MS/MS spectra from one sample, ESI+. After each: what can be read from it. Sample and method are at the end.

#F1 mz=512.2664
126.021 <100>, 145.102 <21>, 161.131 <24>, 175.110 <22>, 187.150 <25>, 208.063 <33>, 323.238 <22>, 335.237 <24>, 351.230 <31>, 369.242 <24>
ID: Ion formula C26H42NO7S+; adduct and structure open. Class: Steroids and steroid derivatives. Estimated probability 0.98. Retention time: 2.2 min.
Peaks: 351.230 = C24H31O2+ | 335.237 = C21H35OS+ | 323.238 = C20H35OS+ | 208.063 = C7H14NO4S+ | 187.150 = C11H23S+ | 126.021 = C2H8NO3S+

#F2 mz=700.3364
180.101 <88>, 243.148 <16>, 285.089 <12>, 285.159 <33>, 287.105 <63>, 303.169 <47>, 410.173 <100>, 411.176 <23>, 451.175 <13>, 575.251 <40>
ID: Likely formula C35H49N5O8S ([M+H]+, ion C35H50N5O8S+). Class: Tetrapyrroles and derivatives. Estimated probability 0.92. Retention time: 2.3 min.
Structure candidates for C35H49N5O8S [M+H]+, most likely first: CCC1=C(C)C(Cc2[nH]c(Cc3[nH]c(CC4NC(=O)C(C)=C4CC)c(C)c3CCC(=O)O)c(CCC(=O)NCCS(=O)(=O)O)c2C)NC1=O (in silico): 6% | CCC1=C(C)C(Cc2[nH]c(Cc3[nH]c(CC4NC(=O)C(C)=C4CC)c(C)c3CCC(=O)NCCS(=O)(=O)O)c(CCC(=O)O)c2C)NC1=O (in silico): 5% | not listed: 89%
Peaks: 575.251 = C28H39N4O7S+ | 410.173 = C19H28N3O5S+ | 303.169 = C17H23N2O3+ | 243.148 = C15H19N2O+ | 180.101 = C10H14NO2+

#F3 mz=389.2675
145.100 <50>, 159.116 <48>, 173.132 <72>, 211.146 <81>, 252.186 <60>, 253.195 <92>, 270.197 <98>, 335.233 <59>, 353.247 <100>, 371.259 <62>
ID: Ion formula C24H37O4+; adduct and structure open. Class: Steroids and steroid derivatives. Estimated probability 0.99. Retention time: 2.3 min.
Peaks: 353.247 = C24H33O2+ loss of 2 H2O | 270.197 = C19H26O+• | 253.195 = C19H25+ | 252.186 = C19H24+• | 173.132 = C13H17+ | 159.116 = C12H15+ | 145.100 = C11H13+

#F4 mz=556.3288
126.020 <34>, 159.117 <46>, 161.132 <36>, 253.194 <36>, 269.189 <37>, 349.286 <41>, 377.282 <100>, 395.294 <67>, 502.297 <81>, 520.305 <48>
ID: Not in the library, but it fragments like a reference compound (CC(C=CC(=O)NCCS(=O)(=O)O)C1CCC2C3C(O)C(O)C4CC(O)CCC4(C)C3CCC12C) offset by +42.0470 = +C3H6. That gives C29H49NO7S ([M+H]+). The formula is firmer than the structure. Retention time: 2.3 min.
Peaks: 520.305 = C29H46NO5S+ loss of 2 H2O | 502.297 = C29H44NO4S+ loss of 3 H2O | 395.294 = C27H39O2+ | 377.282 = C27H37O+ | 349.286 = C26H37+ | 269.189 = C19H25O+ | 253.194 = C19H25+ | 161.132 = C12H17+ | 159.117 = C12H15+

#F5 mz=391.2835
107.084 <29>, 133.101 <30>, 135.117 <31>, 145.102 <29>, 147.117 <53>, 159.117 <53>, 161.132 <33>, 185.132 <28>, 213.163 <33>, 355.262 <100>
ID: Ion formula C24H39O4+; adduct and structure open. Class: Steroids and steroid derivatives. Estimated probability 1.00. Retention time: 2.4 min.
Peaks: 355.262 = C24H35O2+ loss of 2 H2O | 213.163 = C16H21+ | 185.132 = C14H17+ | 161.132 = C12H17+ | 159.117 = C12H15+ | 147.117 = C11H15+ | 135.117 = C10H15+ | 133.101 = C10H13+ | 107.084 = C8H11+

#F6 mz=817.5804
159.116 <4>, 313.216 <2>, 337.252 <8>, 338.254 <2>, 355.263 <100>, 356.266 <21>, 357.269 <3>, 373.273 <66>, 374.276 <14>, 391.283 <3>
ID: Ion formula C48H81O10+; adduct and structure open. Class: Steroids and steroid derivatives. Estimated probability 1.00. Retention time: 2.4 min.
Structure candidates for C24H40O5 [2M+H]+, most likely first: cholic acid, CC(CCC(=O)O)C1CCC2C3C(O)CC4CC(O)CCC4(C)C3CC(O)C12C: 30% | not listed: 70%
Peaks: 373.273 = C24H37O3+ | 355.263 = C24H35O2+ | 337.252 = C24H33O+

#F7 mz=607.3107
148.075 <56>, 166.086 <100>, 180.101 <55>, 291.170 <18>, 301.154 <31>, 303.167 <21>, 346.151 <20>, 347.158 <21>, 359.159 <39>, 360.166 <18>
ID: Likely formula C33H42N4O7 ([M+H]+, ion C33H43N4O7+). Class: Tetrapyrroles and derivatives. Estimated probability 0.91. Retention time: 2.4 min.
Peaks: 360.166 = C19H24N2O5+• | 359.159 = C19H23N2O5+ | 347.158 = C18H23N2O5+ | 346.151 = C18H22N2O5+• | 301.154 = C17H21N2O3+ | 291.170 = C16H23N2O3+ | 180.101 = C10H14NO2+ | 166.086 = C9H12NO2+ | 148.075 = C9H10NO+

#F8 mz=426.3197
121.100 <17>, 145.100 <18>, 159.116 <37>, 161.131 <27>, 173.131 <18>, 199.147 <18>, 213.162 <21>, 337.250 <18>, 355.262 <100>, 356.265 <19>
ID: Level 3: C24H40O5 | [M+NH4]+ | cholic acid or isomer | CC(CCC(=O)O)C1CCC2C3C(O)CC4CC(O)CCC4(C)C3CC(O)C12C. (Lipids and lipid-like molecules / Steroids and steroid derivatives). Retention time: 2.4 min.
Peaks: 355.262 = C24H35O2+ loss of H9NO3 | 337.250 = C24H33O+ loss of H11NO4 | 213.162 = C16H21+ | 199.147 = C15H19+ | 173.131 = C13H17+ | 161.131 = C12H17+ | 159.116 = C12H15+ | 145.100 = C11H13+ | 121.100 = C9H13+

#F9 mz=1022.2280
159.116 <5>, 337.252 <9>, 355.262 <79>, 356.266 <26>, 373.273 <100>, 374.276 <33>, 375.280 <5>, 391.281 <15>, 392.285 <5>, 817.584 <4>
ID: Unassigned. Retention time: 2.5 min.

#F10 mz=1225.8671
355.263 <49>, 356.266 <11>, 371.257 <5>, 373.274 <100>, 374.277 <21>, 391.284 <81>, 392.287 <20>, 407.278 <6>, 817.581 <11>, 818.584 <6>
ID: Not annotated. Retention time: 2.5 min.

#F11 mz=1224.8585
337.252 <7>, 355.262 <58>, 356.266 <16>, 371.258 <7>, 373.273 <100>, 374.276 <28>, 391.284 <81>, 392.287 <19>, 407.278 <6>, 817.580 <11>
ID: Unassigned. Retention time: 2.6 min.

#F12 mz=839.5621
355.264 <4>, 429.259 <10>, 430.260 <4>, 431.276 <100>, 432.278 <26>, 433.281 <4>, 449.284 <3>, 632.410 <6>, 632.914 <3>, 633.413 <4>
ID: Ion formula C48H80NaO10+; adduct and structure open. Class: Steroids and steroid derivatives. Estimated probability 1.00. Retention time: 2.6 min.
Peaks: 429.259 = C24H38NaO5+

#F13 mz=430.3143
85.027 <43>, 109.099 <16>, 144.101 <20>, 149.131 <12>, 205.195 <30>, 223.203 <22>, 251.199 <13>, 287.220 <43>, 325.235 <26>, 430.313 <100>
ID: Lipid: CAR 16:1;O2 (C23H43NO6, [M+H]+). Retention time: 2.6 min.
Peaks: 430.313 = C23H44NO6+ precursor | 325.235 = C19H33O4+ | 287.220 = C16H31O4+ | 251.199 = C16H27O2+ | 205.195 = C15H25+ | 149.131 = C11H17+ | 144.101 = C7H14NO2+ | 85.027 = C4H5O2+

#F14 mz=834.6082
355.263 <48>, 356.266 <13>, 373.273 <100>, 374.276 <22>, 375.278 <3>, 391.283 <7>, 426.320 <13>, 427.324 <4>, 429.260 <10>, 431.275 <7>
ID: Ion formula C48H84NO10+; adduct and structure open. Class: Steroids and steroid derivatives. Estimated probability 0.97. Retention time: 2.7 min.
Peaks: 431.275 = C26H39O5+ | 429.260 = C26H37O5+ | 426.320 = C24H44NO5+ | 391.283 = C24H39O4+ | 373.273 = C24H37O3+ | 355.263 = C24H35O2+

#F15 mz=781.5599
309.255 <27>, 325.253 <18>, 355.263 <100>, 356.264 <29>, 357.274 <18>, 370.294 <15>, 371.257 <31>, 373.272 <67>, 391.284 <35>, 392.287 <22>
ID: Ion formula C48H77O8+; adduct and structure open. Class: Steroids and steroid derivatives. Estimated probability 0.96. Retention time: 3.0 min.
Peaks: 391.284 = C24H39O4+ | 373.272 = C24H37O3+ | 371.257 = C24H35O3+ | 355.263 = C24H35O2+ | 309.255 = C23H33+

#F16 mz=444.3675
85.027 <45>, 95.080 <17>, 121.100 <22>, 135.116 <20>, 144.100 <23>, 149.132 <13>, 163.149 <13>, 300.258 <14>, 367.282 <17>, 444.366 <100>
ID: Level 3: CAR 18:0;O | C25H49NO5 | [M+H]+. Retention time: 3.2 min.
Peaks: 444.366 = C25H50NO5+ precursor | 367.282 = C22H39O4+ loss of C3H11NO | 149.132 = C11H17+ | 144.100 = C7H14NO2+ | 135.116 = C10H15+ | 121.100 = C9H13+

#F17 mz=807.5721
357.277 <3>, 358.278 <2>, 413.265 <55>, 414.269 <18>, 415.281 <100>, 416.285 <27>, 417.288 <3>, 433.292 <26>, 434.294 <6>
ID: Ion formula C48H80NaO8+; adduct and structure open. Class: Steroids and steroid derivatives. Estimated probability 1.00. Retention time: 3.3 min.

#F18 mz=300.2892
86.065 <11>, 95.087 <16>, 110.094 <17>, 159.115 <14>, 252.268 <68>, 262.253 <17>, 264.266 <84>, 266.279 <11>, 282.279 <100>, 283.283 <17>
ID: Ion formula C18H38NO2+; adduct and structure open. Estimated probability 1.00. Retention time: 3.3 min.
Peaks: 282.279 = C18H36NO+ loss of H2O | 264.266 = C18H34N+ loss of 2 H2O | 252.268 = C17H34N+ loss of CH4O2

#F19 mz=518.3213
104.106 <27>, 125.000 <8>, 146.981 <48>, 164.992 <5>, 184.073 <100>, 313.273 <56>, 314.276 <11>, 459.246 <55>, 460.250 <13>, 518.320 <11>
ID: Ion formula C24H50NNaO7P+; adduct and structure open. Class: Glycerophospholipids. Estimated probability 1.00. Retention time: 3.5 min.
Peaks: 518.320 = C24H50NNaO7P+ precursor | 459.246 = C21H41NaO7P+ loss of C3H9N | 313.273 = C19H37O3+ | 164.992 = C2H7NaO5P+ | 146.981 = C2H5NaO4P+ | 104.106 = C5H14NO+

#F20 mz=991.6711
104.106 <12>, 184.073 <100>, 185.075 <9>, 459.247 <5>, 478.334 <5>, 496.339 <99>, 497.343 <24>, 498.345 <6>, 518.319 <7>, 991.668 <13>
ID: Ion formula C48H101N2O14P2+; adduct and structure open. Class: Glycerophospholipids. Estimated probability 0.98. Retention time: 3.5 min.
Peaks: 991.668 = C48H101N2O14P2+ precursor | 184.073 = C5H15NO4P+ | 104.106 = C5H14NO+

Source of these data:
Organism: Mus musculus
Mass spectrometer: impact
Material: feces
Genotype: ApoE knockout
Title: ApoE-Knockout Mice Hypoxia Antibiotics
Repository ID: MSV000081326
